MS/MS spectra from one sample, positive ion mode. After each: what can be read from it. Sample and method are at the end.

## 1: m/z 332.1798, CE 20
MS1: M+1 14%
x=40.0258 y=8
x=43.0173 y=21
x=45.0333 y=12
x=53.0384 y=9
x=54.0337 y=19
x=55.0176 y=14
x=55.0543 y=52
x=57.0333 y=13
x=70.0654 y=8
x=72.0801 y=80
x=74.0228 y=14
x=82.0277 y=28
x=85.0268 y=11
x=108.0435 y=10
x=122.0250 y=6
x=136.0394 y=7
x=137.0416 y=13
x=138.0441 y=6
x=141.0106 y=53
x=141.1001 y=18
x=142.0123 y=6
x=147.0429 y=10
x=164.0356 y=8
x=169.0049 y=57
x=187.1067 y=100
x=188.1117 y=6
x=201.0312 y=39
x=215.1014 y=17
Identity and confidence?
Likely formula C14H25N3O6 ([M+H]+, ion C14H26N3O6+). Confidence 0.91. tR 6.0 min.
Peak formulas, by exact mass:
  m/z 43.0173 C2H3O+
  m/z 45.0333 C2H5O+
  m/z 53.0384 C4H5+
  m/z 54.0337 C3H4N+
  m/z 55.0176 C3H3O+
  m/z 55.0543 C4H7+
  m/z 57.0333 C3H5O+
  m/z 70.0654 C4H8N+
  m/z 72.0801 C4H10N+
  m/z 74.0228 C2H4NO2+
  m/z 82.0277 C4H4NO+
  m/z 108.0435 C6H6NO+
  m/z 136.0394 C7H6NO2+
  m/z 147.0429 C9H7O2+
  m/z 187.1067 C8H15N2O3+
  m/z 215.1014 C9H15N2O4+

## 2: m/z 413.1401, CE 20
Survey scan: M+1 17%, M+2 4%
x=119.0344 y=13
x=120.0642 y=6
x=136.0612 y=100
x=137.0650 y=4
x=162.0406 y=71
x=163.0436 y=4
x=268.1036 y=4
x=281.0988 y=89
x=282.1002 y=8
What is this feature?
Level 3: C15H20N6O8 | [M+H]+ | N6-Threonylcarbamoyladenosine or isomer | C1(O)C(O)C(CO)OC1n1cnc2c(NC(=O)NC(C(=O)O)C(C)O)ncnc21. Class: Nucleosides, nucleotides, and analogues > Purine nucleosides. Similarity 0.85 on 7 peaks. tR 6.0 min.
Peak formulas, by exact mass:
  m/z 119.0344 C5H3N4+
  m/z 120.0642 C4H10NO3+
  m/z 136.0612 C5H6N5+
  m/z 162.0406 C6H4N5O+
  m/z 281.0988 C10H13N6O4+

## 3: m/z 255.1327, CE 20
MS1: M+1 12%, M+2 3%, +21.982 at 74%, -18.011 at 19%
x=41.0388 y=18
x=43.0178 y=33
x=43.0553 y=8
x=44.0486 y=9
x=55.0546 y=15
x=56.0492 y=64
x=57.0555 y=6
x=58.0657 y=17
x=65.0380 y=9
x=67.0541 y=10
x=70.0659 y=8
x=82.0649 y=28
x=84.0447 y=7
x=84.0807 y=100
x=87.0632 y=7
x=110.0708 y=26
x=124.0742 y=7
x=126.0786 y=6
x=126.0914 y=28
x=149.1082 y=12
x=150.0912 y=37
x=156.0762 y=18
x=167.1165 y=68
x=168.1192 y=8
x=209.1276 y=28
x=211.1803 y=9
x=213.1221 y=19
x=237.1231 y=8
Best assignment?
The ion is C12H19N2O4+. Confidence 0.98. tR 6.0 min.
Peak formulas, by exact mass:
  m/z 41.0388 C3H5+
  m/z 43.0178 C2H3O+
  m/z 44.0486 C2H6N+
  m/z 55.0546 C4H7+
  m/z 56.0492 C3H6N+
  m/z 58.0657 C3H8N+
  m/z 65.0380 C5H5+
  m/z 67.0541 C5H7+
  m/z 82.0649 C5H8N+
  m/z 84.0447 C4H6NO+
  m/z 84.0807 C5H10N+
  m/z 126.0914 C7H12NO+
  m/z 150.0912 C9H12NO+
  m/z 167.1165 C9H15N2O+ (C3H4O3 lost)
  m/z 209.1276 C11H17N2O2+ (CH2O2 lost)
  m/z 213.1221 C10H17N2O3+ (C2H2O lost)
  m/z 237.1231 C12H17N2O3+ (H2O lost)

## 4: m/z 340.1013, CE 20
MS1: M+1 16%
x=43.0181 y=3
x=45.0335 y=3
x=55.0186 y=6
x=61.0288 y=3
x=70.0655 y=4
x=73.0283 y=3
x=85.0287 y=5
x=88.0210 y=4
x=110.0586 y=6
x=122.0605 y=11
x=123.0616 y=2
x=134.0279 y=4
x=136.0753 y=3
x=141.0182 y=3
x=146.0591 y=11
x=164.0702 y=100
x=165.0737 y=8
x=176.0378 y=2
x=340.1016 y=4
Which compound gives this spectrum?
Likely formula C15H17NO8 ([M+H]+, ion C15H18NO8+). Likely class: Organooxygen compounds. Confidence 0.96. tR 6.1 min.
Chance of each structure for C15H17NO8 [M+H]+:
  18% O=C1CCc2cc(OC3OC(C(=O)O)C(O)C(O)C3O)ccc2N1
  6% C=CC(=O)Nc1ccc(OC2OC(C(=O)O)C(O)C(O)C2O)cc1
  3% O=C1CCc2ccc(OC3OC(C(=O)O)C(O)C(O)C3O)cc2N1 (in silico)
  73% none of these
Peak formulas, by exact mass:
  m/z 55.0186 C3H3O+
  m/z 85.0287 C4H5O2+
  m/z 122.0605 C7H8NO+
  m/z 146.0591 C9H8NO+
  m/z 164.0702 C9H10NO2+
  m/z 340.1016 precursor

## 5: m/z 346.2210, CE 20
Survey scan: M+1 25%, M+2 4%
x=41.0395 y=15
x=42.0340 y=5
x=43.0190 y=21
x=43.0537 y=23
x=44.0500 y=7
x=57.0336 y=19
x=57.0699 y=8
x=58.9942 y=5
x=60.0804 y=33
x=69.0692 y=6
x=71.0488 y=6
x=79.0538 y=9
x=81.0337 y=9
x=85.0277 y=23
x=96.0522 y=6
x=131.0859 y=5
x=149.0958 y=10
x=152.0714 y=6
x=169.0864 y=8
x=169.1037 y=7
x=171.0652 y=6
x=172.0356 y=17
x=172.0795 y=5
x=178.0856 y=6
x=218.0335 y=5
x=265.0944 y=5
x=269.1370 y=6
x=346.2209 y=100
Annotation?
[M+H]+ of CAR 10:1;O2, C17H31NO6 (rule-based lipid annotation). tR 6.1 min.
Peak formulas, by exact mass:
  m/z 42.0340 C2H4N+
  m/z 43.0537 C3H7+
  m/z 44.0500 C2H6N+
  m/z 57.0336 C3H5O+
  m/z 57.0699 C4H9+
  m/z 60.0804 C3H10N+
  m/z 69.0692 C5H9+
  m/z 71.0488 C4H7O+
  m/z 79.0538 C6H7+
  m/z 81.0337 C5H5O+
  m/z 85.0277 C4H5O2+
  m/z 131.0859 C10H11+
  m/z 149.0958 C10H13O+
  m/z 171.0652 C8H11O4+
  m/z 172.0356 C7H8O5+•
  m/z 178.0856 C10H12NO2+
  m/z 269.1370 C14H21O5+ (C3H11NO lost)
  m/z 346.2209 precursor

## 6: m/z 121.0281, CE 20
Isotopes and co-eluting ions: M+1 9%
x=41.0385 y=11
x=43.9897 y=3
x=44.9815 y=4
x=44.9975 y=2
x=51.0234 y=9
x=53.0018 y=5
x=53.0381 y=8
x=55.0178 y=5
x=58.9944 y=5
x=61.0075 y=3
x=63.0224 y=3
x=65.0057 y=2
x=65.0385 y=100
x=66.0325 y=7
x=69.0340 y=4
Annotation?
The ion is C7H5O2+. Confidence 1.00. tR 6.1 min.
Peak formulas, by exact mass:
  m/z 51.0234 C4H3+ (C3H2O2 lost)
  m/z 53.0018 C3HO+ (C4H4O lost)
  m/z 55.0178 C3H3O+ (C4H2O lost)
  m/z 65.0385 C5H5+ (C2O2 lost)

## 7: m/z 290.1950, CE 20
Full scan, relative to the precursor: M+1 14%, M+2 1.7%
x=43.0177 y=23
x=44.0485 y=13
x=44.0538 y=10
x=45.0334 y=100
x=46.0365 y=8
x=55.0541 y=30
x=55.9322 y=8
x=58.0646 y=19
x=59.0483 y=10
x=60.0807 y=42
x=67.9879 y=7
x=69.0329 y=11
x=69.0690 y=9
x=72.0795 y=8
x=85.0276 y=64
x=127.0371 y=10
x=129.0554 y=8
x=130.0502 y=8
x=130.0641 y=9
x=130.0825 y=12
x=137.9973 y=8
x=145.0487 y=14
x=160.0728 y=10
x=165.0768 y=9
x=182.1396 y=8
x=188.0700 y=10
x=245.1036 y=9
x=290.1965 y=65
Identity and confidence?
Fragments are those of a acylcarnitine. Mass fits CAR 7:0;O, C14H27NO5, as [M+H]+. tR 6.2 min.
Peak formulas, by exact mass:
  m/z 43.0177 C2H3O+
  m/z 44.0485 C2H6N+
  m/z 45.0334 C2H5O+
  m/z 55.0541 C4H7+
  m/z 58.0646 C3H8N+
  m/z 59.0483 C3H7O+
  m/z 60.0807 C3H10N+
  m/z 69.0329 C4H5O+
  m/z 69.0690 C5H9+
  m/z 72.0795 C4H10N+
  m/z 85.0276 C4H5O2+
  m/z 130.0502 C5H8NO3+
  m/z 130.0641 C9H8N+
  m/z 145.0487 C6H9O4+
  m/z 290.1965 precursor

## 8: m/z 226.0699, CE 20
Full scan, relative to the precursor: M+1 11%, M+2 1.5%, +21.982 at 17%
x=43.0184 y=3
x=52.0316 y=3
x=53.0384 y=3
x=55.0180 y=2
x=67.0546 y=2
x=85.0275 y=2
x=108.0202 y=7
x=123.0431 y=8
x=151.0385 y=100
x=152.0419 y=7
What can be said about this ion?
The ion is C10H12NO5+. Likely class: Carboxylic acids and derivatives. Confidence 0.99. tR 6.2 min.
Peak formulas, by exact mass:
  m/z 123.0431 C7H7O2+
  m/z 151.0385 C8H7O3+ (C2H5NO2 lost)

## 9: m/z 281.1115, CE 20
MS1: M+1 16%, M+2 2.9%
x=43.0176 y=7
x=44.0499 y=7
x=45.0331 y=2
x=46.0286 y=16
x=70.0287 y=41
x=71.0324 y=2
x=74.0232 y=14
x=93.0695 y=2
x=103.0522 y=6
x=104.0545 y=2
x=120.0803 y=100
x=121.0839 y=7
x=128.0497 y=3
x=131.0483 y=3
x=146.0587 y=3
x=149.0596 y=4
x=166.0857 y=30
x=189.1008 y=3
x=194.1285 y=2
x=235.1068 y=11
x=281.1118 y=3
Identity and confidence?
Likely formula C13H16N2O5 ([M+H]+, ion C13H17N2O5+). Confidence 0.91. tR 6.2 min.
Chance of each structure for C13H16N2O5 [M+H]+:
  54% beta-aspartyl-phenylalanine, NC(CC(=O)NC(Cc1ccccc1)C(=O)O)C(=O)O
  6% Asp-Phe, NC(CC(=O)O)C(=O)NC(Cc1ccccc1)C(=O)O
  40% none of these
Peak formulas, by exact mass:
  m/z 43.0176 C2H3O+
  m/z 44.0499 C2H6N+
  m/z 46.0286 CH4NO+
  m/z 70.0287 C3H4NO+
  m/z 74.0232 C2H4NO2+
  m/z 120.0803 C8H10N+
  m/z 166.0857 C9H12NO2+
  m/z 235.1068 C12H15N2O3+ (CH2O2 lost)
  m/z 281.1118 precursor

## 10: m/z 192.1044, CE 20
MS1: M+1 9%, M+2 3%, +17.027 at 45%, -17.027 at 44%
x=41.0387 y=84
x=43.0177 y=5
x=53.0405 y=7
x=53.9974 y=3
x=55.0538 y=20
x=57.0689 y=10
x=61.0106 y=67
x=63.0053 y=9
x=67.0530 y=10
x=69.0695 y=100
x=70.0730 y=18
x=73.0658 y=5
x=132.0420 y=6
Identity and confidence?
Tentative composition C8H18NO2S+. Confidence 0.85. tR 6.3 min.
Peak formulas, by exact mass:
  m/z 41.0387 C3H5+
  m/z 43.0177 C2H3O+
  m/z 55.0538 C4H7+
  m/z 57.0689 C4H9+
  m/z 61.0106 C2H5S+
  m/z 67.0530 C5H7+
  m/z 69.0695 C5H9+

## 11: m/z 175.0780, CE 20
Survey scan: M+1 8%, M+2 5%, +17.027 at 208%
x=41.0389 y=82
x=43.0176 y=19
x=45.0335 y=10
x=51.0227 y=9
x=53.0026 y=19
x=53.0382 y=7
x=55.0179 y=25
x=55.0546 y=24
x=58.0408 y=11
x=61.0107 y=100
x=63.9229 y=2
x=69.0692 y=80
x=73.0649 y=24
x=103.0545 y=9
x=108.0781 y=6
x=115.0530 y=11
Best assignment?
Tentative composition C8H15O2S+. This ion alone may not settle the call. Confidence 0.84. tR 6.3 min.
Peak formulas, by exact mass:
  m/z 41.0389 C3H5+
  m/z 43.0176 C2H3O+
  m/z 45.0335 C2H5O+
  m/z 51.0227 C4H3+
  m/z 53.0026 C3HO+
  m/z 53.0382 C4H5+
  m/z 55.0179 C3H3O+
  m/z 55.0546 C4H7+
  m/z 61.0107 C2H5S+
  m/z 69.0692 C5H9+
  m/z 73.0649 C4H9O+
  m/z 103.0545 C8H7+ (H8O2S lost)

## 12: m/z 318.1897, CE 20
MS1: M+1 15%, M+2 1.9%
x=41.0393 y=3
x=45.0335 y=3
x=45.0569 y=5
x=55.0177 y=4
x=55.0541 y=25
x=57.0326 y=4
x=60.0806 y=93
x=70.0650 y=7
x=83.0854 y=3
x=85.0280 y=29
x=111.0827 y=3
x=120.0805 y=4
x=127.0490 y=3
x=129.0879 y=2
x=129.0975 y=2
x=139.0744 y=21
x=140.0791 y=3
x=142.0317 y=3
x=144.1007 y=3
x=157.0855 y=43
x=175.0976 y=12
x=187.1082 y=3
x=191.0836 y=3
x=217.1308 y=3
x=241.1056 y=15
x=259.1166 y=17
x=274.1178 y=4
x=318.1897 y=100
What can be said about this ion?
The ion is C15H28NO6+. Confidence 1.00. tR 6.3 min.
Peak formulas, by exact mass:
  m/z 55.0177 C3H3O+
  m/z 55.0541 C4H7+
  m/z 57.0326 C3H5O+
  m/z 60.0806 C3H10N+
  m/z 70.0650 C4H8N+
  m/z 85.0280 C4H5O2+
  m/z 120.0805 C8H10N+
  m/z 139.0744 C8H11O2+
  m/z 157.0855 C8H13O3+
  m/z 241.1056 C12H17O5+ (C3H11NO lost)
  m/z 259.1166 C12H19O6+ (C3H9N lost)
  m/z 318.1897 precursor

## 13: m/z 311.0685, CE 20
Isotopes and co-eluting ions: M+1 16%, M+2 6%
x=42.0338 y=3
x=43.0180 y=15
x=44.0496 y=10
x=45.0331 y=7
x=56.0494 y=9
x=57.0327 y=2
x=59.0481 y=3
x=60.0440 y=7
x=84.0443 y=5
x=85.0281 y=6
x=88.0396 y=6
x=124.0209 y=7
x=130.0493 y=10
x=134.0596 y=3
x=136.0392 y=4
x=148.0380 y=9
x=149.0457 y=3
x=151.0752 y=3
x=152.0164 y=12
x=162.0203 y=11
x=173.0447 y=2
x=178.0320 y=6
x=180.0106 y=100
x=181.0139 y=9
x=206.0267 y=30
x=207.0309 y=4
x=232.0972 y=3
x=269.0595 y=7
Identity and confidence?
Likely formula C13H14N2O5S ([M+H]+, ion C13H15N2O5S+). Likely class: Carboxylic acids and derivatives. Confidence 0.95. tR 6.4 min.
Peak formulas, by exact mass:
  m/z 43.0180 C2H3O+
  m/z 44.0496 C2H6N+
  m/z 45.0331 C2H5O+
  m/z 56.0494 C3H6N+
  m/z 60.0440 C2H6NO+
  m/z 84.0443 C4H6NO+
  m/z 85.0281 C4H5O2+
  m/z 88.0396 C3H6NO2+
  m/z 124.0209 C6H6NS+
  m/z 130.0493 C5H8NO3+
  m/z 148.0380 C8H6NO2+
  m/z 152.0164 C7H6NOS+
  m/z 178.0320 C9H8NOS+
  m/z 180.0106 C8H6NO2S+
  m/z 206.0267 C10H8NO2S+

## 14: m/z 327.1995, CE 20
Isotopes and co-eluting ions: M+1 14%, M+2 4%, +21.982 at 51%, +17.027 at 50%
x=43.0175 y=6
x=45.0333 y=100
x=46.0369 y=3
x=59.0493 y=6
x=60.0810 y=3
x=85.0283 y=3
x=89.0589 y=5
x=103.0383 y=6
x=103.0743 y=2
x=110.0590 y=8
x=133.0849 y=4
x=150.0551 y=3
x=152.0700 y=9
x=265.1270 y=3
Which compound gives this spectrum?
Likely formula C14H30O8 ([M+H]+, ion C14H31O8+). Likely class: Organooxygen compounds. Confidence 0.95. tR 6.4 min.
Chance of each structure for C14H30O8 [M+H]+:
  30% heptaethylene glycol, OCCOCCOCCOCCOCCOCCOCCO
  70% none of these
Peak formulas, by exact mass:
  m/z 43.0175 C2H3O+
  m/z 45.0333 C2H5O+
  m/z 59.0493 C3H7O+
  m/z 89.0589 C4H9O2+
  m/z 103.0383 C4H7O3+

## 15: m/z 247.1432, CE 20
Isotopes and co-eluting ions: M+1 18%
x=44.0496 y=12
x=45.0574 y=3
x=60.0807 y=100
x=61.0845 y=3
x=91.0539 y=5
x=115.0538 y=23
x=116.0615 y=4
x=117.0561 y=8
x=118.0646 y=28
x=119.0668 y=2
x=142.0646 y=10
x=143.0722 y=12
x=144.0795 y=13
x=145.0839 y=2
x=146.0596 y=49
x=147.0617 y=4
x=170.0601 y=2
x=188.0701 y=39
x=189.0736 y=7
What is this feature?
Level 2: Hypaphorine | C14H18N2O2 | [M+H]+ | O=C([O-])C(Cc1c[nH]c2ccccc12)[N+](C)(C)C. Belongs to Organic acids and derivatives > Carboxylic acids and derivatives. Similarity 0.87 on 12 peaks. tR 6.4 min.
Peak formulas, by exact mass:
  m/z 60.0807 C3H10N+ protonated trimethylamine
  m/z 91.0539 C7H7+
  m/z 115.0538 C9H7+
  m/z 118.0646 C8H8N+
  m/z 142.0646 C10H8N+
  m/z 143.0722 C10H9N+•
  m/z 144.0795 C10H10N+
  m/z 146.0596 C9H8NO+
  m/z 170.0601 C11H8NO+ (C3H11NO lost)
  m/z 188.0701 C11H10NO2+ (C3H9N lost)

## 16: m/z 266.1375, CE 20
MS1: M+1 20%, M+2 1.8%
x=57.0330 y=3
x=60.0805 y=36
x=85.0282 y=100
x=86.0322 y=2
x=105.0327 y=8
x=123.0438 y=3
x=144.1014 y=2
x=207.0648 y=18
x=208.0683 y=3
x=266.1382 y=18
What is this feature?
The ion is C14H20NO4+. Confidence 0.99. tR 6.4 min.
Peak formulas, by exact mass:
  m/z 60.0805 C3H10N+
  m/z 85.0282 C4H5O2+
  m/z 105.0327 C7H5O+
  m/z 207.0648 C11H11O4+ (C3H9N lost)
  m/z 266.1382 precursor

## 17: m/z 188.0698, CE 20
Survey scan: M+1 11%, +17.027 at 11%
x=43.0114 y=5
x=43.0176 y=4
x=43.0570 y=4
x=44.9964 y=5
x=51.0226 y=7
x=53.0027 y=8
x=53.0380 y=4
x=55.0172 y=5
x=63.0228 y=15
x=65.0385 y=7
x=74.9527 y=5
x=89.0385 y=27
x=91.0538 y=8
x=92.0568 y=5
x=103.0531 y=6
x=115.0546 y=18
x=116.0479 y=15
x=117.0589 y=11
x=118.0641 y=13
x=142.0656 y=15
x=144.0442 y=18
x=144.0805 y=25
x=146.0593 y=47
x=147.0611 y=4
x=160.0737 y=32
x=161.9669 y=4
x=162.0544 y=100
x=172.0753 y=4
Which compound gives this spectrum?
The ion is C11H10NO2+. Confidence 1.00. tR 6.5 min.
Peak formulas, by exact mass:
  m/z 43.0176 C2H3O+
  m/z 44.9964 CHO2+
  m/z 51.0226 C4H3+
  m/z 53.0027 C3HO+
  m/z 55.0172 C3H3O+
  m/z 63.0228 C5H3+
  m/z 65.0385 C5H5+
  m/z 89.0385 C7H5+ (C4H5NO2 lost)
  m/z 91.0538 C7H7+ (C4H3NO2 lost)
  m/z 103.0531 C8H7+ (C3H3NO2 lost)
  m/z 115.0546 C9H7+ (C2H3NO2 lost)
  m/z 118.0641 C8H8N+ (C3H2O2 lost)
  m/z 142.0656 C10H8N+ (CH2O2 lost)
  m/z 144.0442 C9H6NO+ (C2H4O lost)
  m/z 144.0805 C10H10N+ (CO2 lost)
  m/z 146.0593 C9H8NO+ (C2H2O lost)
  m/z 162.0544 C9H8NO2+ (C2H2 lost)

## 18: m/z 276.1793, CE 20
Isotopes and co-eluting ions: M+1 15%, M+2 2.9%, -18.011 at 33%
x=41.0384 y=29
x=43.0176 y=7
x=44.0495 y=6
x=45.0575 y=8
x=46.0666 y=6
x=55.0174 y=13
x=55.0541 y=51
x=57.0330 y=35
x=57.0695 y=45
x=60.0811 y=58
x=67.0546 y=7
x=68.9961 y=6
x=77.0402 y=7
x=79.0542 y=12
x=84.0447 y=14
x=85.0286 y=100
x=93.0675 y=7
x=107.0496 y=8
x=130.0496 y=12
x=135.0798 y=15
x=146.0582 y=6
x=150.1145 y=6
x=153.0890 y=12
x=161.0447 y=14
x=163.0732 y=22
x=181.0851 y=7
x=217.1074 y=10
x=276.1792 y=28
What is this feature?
acylcarnitine; CAR 6:0;O; C13H25NO5; [M+H]+. tR 6.5 min.
Peak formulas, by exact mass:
  m/z 41.0384 C3H5+
  m/z 43.0176 C2H3O+
  m/z 44.0495 C2H6N+
  m/z 55.0174 C3H3O+
  m/z 55.0541 C4H7+
  m/z 57.0330 C3H5O+
  m/z 57.0695 C4H9+
  m/z 60.0811 C3H10N+
  m/z 67.0546 C5H7+
  m/z 68.9961 C3HO2+
  m/z 79.0542 C6H7+
  m/z 84.0447 C4H6NO+
  m/z 85.0286 C4H5O2+
  m/z 107.0496 C7H7O+
  m/z 130.0496 C5H8NO3+
  m/z 135.0798 C9H11O+
  m/z 161.0447 C6H9O5+
  m/z 181.0851 C10H13O3+ (C3H13NO2 lost)
  m/z 276.1792 precursor

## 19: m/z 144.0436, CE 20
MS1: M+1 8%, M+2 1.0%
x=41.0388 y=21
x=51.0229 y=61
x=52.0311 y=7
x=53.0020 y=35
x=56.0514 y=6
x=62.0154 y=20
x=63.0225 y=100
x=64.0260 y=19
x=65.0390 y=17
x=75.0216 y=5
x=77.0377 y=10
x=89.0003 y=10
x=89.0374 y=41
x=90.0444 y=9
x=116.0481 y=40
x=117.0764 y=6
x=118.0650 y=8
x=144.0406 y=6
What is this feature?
The ion is C9H6NO+. Confidence 1.00. tR 6.5 min.
Peak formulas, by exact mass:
  m/z 51.0229 C4H3+ (C5H3NO lost)
  m/z 53.0020 C3HO+ (C6H5N lost)
  m/z 63.0225 C5H3+ (C4H3NO lost)
  m/z 77.0377 C6H5+ (C3HNO lost)
  m/z 89.0374 C7H5+ (C2HNO lost)
  m/z 116.0481 C8H6N+ (CO lost)

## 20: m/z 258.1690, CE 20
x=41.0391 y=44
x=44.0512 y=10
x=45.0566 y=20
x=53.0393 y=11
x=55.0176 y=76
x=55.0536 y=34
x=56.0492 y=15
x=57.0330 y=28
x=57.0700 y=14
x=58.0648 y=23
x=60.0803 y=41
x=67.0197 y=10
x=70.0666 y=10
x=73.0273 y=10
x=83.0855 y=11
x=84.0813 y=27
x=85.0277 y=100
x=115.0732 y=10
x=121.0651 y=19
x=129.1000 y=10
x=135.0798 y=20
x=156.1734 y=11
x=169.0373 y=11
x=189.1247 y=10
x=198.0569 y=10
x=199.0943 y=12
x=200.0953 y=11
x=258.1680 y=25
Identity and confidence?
acylcarnitine; CAR 6:1; C13H23NO4; [M+H]+. tR 6.5 min.
Peak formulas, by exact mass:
  m/z 41.0391 C3H5+
  m/z 53.0393 C4H5+
  m/z 55.0176 C3H3O+
  m/z 55.0536 C4H7+
  m/z 56.0492 C3H6N+
  m/z 57.0330 C3H5O+
  m/z 57.0700 C4H9+
  m/z 58.0648 C3H8N+
  m/z 60.0803 C3H10N+
  m/z 73.0273 C3H5O2+
  m/z 83.0855 C6H11+
  m/z 84.0813 C5H10N+
  m/z 85.0277 C4H5O2+
  m/z 121.0651 C8H9O+
  m/z 135.0798 C9H11O+
  m/z 156.1734 C10H22N+
  m/z 258.1680 precursor

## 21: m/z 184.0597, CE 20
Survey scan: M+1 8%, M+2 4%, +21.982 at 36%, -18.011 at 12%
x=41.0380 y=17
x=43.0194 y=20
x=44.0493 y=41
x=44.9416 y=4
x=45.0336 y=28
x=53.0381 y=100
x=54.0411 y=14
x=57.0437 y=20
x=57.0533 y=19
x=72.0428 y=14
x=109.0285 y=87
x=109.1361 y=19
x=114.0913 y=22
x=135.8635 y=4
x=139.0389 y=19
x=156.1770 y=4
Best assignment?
The ion is C8H10NO4+. Confidence 0.94. tR 6.8 min.
Chance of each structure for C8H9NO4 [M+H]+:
  17% 2-[(5-methylfuran-2-carbonyl)amino]acetic acid, Cc1ccc(C(=O)NCC(=O)O)o1
  83% none of these
Peak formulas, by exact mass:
  m/z 41.0380 C3H5+
  m/z 44.0493 C2H6N+
  m/z 45.0336 C2H5O+
  m/z 53.0381 C4H5+
  m/z 109.0285 C6H5O2+ (C2H5NO2 lost)
  m/z 139.0389 C7H7O3+ (CH3NO lost)

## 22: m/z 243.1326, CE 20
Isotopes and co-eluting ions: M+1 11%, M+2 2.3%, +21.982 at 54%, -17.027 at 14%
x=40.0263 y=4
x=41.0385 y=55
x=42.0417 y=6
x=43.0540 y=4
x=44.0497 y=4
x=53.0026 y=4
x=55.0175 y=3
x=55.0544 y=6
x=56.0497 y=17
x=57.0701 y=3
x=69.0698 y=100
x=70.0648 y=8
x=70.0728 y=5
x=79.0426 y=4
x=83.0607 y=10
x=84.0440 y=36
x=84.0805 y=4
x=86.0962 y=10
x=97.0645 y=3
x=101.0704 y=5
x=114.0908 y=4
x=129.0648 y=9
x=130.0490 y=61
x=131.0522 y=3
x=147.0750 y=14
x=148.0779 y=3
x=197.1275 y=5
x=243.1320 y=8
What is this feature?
Likely formula C11H18N2O4 ([M+H]+, ion C11H19N2O4+). Likely class: Carboxylic acids and derivatives. Confidence 0.98. tR 6.8 min.
Peak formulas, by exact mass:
  m/z 41.0385 C3H5+
  m/z 43.0540 C3H7+
  m/z 53.0026 C3HO+
  m/z 55.0544 C4H7+
  m/z 56.0497 C3H6N+
  m/z 69.0698 C5H9+
  m/z 70.0648 C4H8N+
  m/z 83.0607 C4H7N2+
  m/z 84.0440 C4H6NO+
  m/z 84.0805 C5H10N+
  m/z 86.0962 C5H12N+
  m/z 101.0704 C4H9N2O+
  m/z 129.0648 C5H9N2O2+
  m/z 130.0490 C5H8NO3+
  m/z 147.0750 C5H11N2O3+ (C6H8O lost)
  m/z 197.1275 C10H17N2O2+ (CH2O2 lost)
  m/z 243.1320 precursor

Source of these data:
Organism: Homo sapiens
Mass spectrometer: Bruker TIMS tof MS
Preparation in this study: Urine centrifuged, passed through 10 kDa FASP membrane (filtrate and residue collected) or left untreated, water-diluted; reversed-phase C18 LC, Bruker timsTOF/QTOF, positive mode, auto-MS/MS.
Sample: extract: FASP residue (concentrate); material: urine; chromatography: Reversed phase; Bruker Intensity Solo 1.8 C18-2 (2.1 × 100 mm 1.8 μm 90 Å)
Dataset: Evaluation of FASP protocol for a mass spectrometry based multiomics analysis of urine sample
